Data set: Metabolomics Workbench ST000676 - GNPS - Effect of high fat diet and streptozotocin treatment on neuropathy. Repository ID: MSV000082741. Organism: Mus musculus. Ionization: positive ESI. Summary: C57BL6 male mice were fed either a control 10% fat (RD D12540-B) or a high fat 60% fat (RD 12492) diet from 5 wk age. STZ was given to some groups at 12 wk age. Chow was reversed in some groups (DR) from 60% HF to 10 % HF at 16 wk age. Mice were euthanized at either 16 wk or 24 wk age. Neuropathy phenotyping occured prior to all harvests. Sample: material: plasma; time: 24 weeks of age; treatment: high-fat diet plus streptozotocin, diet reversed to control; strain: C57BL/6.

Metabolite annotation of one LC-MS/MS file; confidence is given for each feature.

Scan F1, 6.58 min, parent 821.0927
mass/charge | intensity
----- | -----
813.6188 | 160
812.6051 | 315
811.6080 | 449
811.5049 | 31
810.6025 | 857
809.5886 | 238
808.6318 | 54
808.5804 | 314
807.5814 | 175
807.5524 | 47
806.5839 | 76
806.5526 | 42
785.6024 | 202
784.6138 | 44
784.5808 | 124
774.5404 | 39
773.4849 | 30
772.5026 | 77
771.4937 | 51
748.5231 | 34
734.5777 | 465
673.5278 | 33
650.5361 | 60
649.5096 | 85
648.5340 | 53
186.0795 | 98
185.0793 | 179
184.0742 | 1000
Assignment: No confident match or formula.

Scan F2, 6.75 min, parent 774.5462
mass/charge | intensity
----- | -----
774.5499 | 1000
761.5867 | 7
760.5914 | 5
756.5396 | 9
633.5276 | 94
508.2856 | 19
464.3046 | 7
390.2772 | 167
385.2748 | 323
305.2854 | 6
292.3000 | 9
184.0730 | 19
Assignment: Level 4: C45H77NO7P+.
Peaks: 774.5499 = C45H77NO7P+ precursor; 633.5276 = C43H69O3+ loss of C2H8NO4P; 508.2856 = C27H43NO6P+; 385.2748 = C25H37O3+; 184.0730 = C5H15NO4P+

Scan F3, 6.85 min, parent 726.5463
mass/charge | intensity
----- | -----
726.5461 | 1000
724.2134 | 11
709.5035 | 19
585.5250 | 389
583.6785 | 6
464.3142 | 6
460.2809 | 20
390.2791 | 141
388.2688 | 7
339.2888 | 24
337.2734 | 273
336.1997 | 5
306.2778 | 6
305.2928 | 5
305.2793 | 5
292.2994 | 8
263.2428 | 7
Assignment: Lipid PE O-36:4 (C41H76NO7P, [M+H]+); chains and positions are not fixed. Estimated probability 0.99.
Peaks: 726.5461 = C41H77NO7P+ precursor; 585.5250 = C39H69O3+ loss of C2H8NO4P; 460.2809 = C23H43NO6P+; 339.2888 = C21H39O3+; 337.2734 = C21H37O3+
